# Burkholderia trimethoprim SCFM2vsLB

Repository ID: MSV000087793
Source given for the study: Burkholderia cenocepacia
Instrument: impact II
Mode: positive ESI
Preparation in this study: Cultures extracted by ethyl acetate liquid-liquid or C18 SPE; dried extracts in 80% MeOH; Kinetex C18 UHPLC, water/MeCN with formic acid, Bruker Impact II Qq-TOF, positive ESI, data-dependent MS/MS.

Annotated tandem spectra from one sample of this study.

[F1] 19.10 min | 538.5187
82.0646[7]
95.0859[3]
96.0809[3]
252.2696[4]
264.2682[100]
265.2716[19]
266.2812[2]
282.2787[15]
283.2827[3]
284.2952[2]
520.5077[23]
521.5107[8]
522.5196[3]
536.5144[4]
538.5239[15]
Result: Cer 18:1;O2/16:0, C34H67NO3, [M+H]+; ceramide by its class-specific fragments.
Peak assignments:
538.5239 precursor
520.5077 C34H66NO2+ loss of H2O
282.2787 C18H36NO+
264.2682 C18H34N+
82.0646 C5H8N+

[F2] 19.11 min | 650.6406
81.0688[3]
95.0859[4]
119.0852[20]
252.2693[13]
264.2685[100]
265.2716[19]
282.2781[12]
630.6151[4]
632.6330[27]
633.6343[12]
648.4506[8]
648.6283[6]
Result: ceramide; Cer 18:1;O2/24:0; C42H83NO3; [M+H]+.
Peak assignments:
632.6330 C42H82NO2+ loss of H2O
282.2781 C18H36NO+
264.2685 C18H34N+
252.2693 C17H34N+
119.0852 C9H11+

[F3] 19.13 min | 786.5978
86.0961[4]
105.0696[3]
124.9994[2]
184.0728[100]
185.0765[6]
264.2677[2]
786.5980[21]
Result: phosphatidylcholine; PC 36:2; C44H84NO8P; [M+H]+.
Peak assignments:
786.5980 precursor
184.0728 C5H15NO4P+
86.0961 C5H12N+

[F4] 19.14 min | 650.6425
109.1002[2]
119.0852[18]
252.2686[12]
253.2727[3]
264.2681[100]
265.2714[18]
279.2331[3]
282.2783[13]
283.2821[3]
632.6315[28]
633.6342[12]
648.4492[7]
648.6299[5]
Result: Fragments are those of a ceramide. Mass fits Cer 18:1;O2/24:0, C42H83NO3, as [M+H]+.
Peak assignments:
632.6315 C42H82NO2+ loss of H2O
282.2783 C18H36NO+
264.2681 C18H34N+
252.2686 C17H34N+
119.0852 C9H11+

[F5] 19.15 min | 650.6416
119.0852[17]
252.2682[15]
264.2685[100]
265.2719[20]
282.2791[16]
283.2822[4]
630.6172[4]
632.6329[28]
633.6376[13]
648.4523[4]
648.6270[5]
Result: Head-group and chain ions give ceramide: Cer 18:1;O2/24:0, C42H83NO3, [M+H]+.
Peak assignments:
632.6329 C42H82NO2+ loss of H2O
282.2791 C18H36NO+
264.2685 C18H34N+
252.2682 C17H34N+
119.0852 C9H11+

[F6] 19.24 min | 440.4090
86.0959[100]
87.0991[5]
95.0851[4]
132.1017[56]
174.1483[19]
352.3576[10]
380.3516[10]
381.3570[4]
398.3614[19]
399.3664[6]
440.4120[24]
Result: Likely formula C27H53NO3 ([M+H]+, ion C27H54NO3+).
Possible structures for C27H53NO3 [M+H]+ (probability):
CCCCCCCCCCCCCCCCCC(=O)NC(CC(C)C)C(=O)OC(C)C (in silico): 0.13
2-(henicosanoylamino)-4-methylpentanoic acid, CCCCCCCCCCCCCCCCCCCCC(=O)NC(CC(C)C)C(=O)O (in silico): 0.04
other: 0.83
Peak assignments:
440.4120 precursor
398.3614 C24H48NO3+ loss of C3H6
380.3516 C24H46NO2+ loss of C3H8O
352.3576 C23H46NO+ loss of C4H8O2
174.1483 C9H20NO2+
132.1017 C6H14NO2+
86.0959 C5H12N+

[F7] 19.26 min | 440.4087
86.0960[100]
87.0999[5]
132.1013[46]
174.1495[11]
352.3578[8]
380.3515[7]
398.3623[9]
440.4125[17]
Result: Likely formula C27H53NO3 ([M+H]+, ion C27H54NO3+).
Possible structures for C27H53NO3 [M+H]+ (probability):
CCCCCCCCCCCCCCCCCC(=O)NC(CC(C)C)C(=O)OC(C)C (in silico): 0.13
2-(henicosanoylamino)-4-methylpentanoic acid, CCCCCCCCCCCCCCCCCCCCC(=O)NC(CC(C)C)C(=O)O (in silico): 0.04
other: 0.83
Peak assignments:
440.4125 precursor
398.3623 C24H48NO3+ loss of C3H6
380.3515 C24H46NO2+ loss of C3H8O
352.3578 C23H46NO+ loss of C4H8O2
174.1495 C9H20NO2+
132.1013 C6H14NO2+
86.0960 C5H12N+

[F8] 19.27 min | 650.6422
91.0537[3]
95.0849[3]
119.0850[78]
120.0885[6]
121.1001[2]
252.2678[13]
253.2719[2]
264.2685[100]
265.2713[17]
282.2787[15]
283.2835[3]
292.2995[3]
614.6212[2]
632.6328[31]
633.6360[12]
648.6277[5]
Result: Lipid: Cer 18:1;O2/24:0 (C42H83NO3, [M+H]+).
Peak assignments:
632.6328 C42H82NO2+ loss of H2O
282.2787 C18H36NO+
264.2685 C18H34N+
252.2678 C17H34N+
119.0850 C9H11+

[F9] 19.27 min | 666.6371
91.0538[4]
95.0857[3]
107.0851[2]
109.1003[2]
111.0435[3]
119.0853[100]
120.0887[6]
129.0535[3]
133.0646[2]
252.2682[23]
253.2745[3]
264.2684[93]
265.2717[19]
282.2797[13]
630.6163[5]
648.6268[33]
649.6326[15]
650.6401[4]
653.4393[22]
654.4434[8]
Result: Likely formula C42H83NO4 ([M+H]+, ion C42H84NO4+).
Peak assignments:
648.6268 C42H82NO3+ loss of H2O
630.6163 C42H80NO2+ loss of 2 H2O
282.2797 C18H36NO+
264.2684 C18H34N+
252.2682 C17H34N+
119.0853 C9H11+
91.0538 C7H7+

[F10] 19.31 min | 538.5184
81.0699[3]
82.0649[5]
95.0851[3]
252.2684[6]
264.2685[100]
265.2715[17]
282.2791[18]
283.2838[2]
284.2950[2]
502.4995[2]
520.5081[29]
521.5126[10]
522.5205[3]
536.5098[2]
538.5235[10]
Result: Head-group and chain ions give ceramide: Cer 18:1;O2/16:0, C34H67NO3, [M+H]+.
Peak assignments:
538.5235 precursor
520.5081 C34H66NO2+ loss of H2O
282.2791 C18H36NO+
264.2685 C18H34N+
252.2684 C17H34N+
82.0649 C5H8N+

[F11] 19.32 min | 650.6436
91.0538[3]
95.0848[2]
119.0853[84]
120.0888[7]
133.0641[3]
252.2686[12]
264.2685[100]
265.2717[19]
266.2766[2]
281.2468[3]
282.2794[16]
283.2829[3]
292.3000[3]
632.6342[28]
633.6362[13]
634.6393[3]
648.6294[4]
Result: Level 3: Cer 18:1;O2/24:0 | C42H83NO3 | [M+H]+.
Peak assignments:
632.6342 C42H82NO2+ loss of H2O
282.2794 C18H36NO+
264.2685 C18H34N+
252.2686 C17H34N+
119.0853 C9H11+

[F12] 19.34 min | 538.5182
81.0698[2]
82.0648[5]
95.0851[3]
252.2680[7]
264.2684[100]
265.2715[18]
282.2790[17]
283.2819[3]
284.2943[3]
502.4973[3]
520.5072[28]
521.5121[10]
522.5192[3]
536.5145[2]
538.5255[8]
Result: Fragments are those of a ceramide. Mass fits Cer 18:1;O2/16:0, C34H67NO3, as [M+H]+. Double-bond positions are not determined.
Peak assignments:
520.5072 C34H66NO2+ loss of H2O
282.2790 C18H36NO+
264.2684 C18H34N+
252.2680 C17H34N+
82.0648 C5H8N+

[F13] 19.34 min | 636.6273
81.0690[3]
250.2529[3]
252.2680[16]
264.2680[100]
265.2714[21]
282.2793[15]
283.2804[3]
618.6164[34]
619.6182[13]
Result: Fragments are those of a ceramide. Mass fits Cer 18:1;O2/23:0, C41H81NO3, as [M+H]+.
Peak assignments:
618.6164 C41H80NO2+ loss of H2O
282.2793 C18H36NO+
264.2680 C18H34N+
252.2680 C17H34N+

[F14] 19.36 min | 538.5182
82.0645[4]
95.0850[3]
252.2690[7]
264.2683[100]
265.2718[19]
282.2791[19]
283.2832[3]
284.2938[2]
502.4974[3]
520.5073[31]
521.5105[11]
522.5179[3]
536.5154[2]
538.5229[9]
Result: Fragments are those of a ceramide. Mass fits Cer 18:1;O2/16:0, C34H67NO3, as [M+H]+.
Peak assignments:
538.5229 precursor
520.5073 C34H66NO2+ loss of H2O
282.2791 C18H36NO+
264.2683 C18H34N+
252.2690 C17H34N+
82.0645 C5H8N+

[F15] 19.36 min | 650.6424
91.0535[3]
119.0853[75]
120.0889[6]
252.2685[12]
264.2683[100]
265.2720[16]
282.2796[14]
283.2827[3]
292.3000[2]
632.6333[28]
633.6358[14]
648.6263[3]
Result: ceramide; Cer 18:1;O2/24:0; C42H83NO3; [M+H]+.
Peak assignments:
632.6333 C42H82NO2+ loss of H2O
282.2796 C18H36NO+
264.2683 C18H34N+
252.2685 C17H34N+
119.0853 C9H11+

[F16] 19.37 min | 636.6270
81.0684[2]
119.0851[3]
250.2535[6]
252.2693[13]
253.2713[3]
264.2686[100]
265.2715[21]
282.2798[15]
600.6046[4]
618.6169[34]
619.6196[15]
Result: Lipid: Cer 18:1;O2/23:0 (C41H81NO3, [M+H]+).
Peak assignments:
618.6169 C41H80NO2+ loss of H2O
282.2798 C18H36NO+
264.2686 C18H34N+
252.2693 C17H34N+
250.2535 C17H32N+

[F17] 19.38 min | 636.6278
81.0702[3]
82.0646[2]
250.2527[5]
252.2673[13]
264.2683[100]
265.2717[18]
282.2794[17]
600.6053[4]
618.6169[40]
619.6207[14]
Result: Head-group and chain ions give ceramide: Cer 18:1;O2/23:0, C41H81NO3, [M+H]+. Double-bond positions are not determined.
Peak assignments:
618.6169 C41H80NO2+ loss of H2O
282.2794 C18H36NO+
264.2683 C18H34N+
252.2673 C17H34N+
250.2527 C17H32N+

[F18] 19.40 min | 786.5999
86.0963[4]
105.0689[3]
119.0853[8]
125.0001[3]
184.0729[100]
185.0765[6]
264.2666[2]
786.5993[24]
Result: Level 3: PC 36:2 | C44H84NO8P | [M+H]+.
Peak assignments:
786.5993 precursor
184.0729 C5H15NO4P+
119.0853 C9H11+
86.0963 C5H12N+
